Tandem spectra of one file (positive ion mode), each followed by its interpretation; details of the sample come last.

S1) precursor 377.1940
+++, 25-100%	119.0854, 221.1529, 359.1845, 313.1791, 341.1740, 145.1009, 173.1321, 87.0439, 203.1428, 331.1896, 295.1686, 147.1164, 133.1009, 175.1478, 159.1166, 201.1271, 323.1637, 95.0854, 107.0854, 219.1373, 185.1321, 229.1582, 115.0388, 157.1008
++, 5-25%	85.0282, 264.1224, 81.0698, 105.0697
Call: Main product ions: 359.1845 C21H27O5+, 341.1740 C21H25O4+, 313.1791 C20H25O3+, 221.1529 C14H21O2+, 145.1009 C11H13+, 119.0854 C9H11+. Composition C21H29O6+; not identified further. Estimated probability 1.00. Retention 289 s.

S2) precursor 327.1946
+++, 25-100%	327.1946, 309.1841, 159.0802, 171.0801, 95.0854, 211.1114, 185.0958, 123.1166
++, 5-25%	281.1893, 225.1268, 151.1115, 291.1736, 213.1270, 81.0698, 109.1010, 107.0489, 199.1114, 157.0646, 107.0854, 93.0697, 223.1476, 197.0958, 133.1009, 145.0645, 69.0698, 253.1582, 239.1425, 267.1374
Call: Composition C21H27O3+; not identified further. Estimated probability 1.00. Retention 289 s.

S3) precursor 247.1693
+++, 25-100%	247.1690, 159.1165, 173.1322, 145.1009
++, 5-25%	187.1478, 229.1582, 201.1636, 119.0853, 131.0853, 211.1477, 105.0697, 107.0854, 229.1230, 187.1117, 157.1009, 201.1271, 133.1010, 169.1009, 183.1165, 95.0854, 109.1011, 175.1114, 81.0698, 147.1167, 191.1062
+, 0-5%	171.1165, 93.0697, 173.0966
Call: Composition C16H23O2+; not identified further. Estimated probability 1.00. Retention 288 s.

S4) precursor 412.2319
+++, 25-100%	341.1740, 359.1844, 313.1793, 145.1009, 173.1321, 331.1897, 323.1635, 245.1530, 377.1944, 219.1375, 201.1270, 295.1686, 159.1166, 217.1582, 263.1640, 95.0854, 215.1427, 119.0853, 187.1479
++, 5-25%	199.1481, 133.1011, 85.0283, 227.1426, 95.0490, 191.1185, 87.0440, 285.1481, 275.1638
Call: Composition C21H34NO7+; not identified further. Estimated probability 1.00. Retention 288 s.

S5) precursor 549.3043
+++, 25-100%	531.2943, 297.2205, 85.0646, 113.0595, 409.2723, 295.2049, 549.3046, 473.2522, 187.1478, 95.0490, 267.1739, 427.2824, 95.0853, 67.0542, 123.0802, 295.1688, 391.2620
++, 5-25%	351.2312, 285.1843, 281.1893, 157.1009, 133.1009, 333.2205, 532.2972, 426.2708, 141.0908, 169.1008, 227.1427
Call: Assigned ions: 531.2943 C30H43O8+, 297.2205 C21H29O+, 85.0646 C5H9O+. Composition C30H45O9+; not identified further. Estimated probability 0.94. Retention 287 s.

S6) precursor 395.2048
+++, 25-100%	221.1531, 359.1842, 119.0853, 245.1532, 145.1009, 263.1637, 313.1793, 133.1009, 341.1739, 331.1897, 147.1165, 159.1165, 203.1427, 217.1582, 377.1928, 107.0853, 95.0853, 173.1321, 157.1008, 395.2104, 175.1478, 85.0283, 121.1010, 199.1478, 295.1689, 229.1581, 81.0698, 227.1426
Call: Ion formula probably C21H31O7+. This ion alone may not settle the call. Estimated probability 0.80. Retention 289 s.

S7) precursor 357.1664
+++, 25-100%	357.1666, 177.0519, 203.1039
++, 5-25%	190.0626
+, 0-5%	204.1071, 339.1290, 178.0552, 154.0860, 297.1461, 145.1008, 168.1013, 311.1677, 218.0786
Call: Main product ions: 203.1039 C11H16NaO2+, 177.0519 C8H10NaO3+. C19H26NaO5+; most likely C19H26O5 as [M+Na]+. No structure assigned. Estimated probability 0.92. Retention 288 s.

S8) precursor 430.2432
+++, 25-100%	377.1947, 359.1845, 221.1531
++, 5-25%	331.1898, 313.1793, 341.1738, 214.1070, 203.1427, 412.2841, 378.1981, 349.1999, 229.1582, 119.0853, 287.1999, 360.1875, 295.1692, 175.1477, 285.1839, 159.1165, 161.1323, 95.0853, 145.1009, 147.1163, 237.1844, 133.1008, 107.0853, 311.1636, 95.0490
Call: C21H36NO8+; most likely C21H32O8 as [M+NH4]+. No structure assigned. Estimated probability 0.97. Retention 289 s.

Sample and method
Organism: Alternaria
Instrument: Q Exactive
Material: fungal culture extract
Extract: ethyl acetate
Time: 3 weeks
Method: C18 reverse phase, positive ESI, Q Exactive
Study: Chemical and Genetic Fungal Diversity
Keywords: LCMS, ALTERNARIA
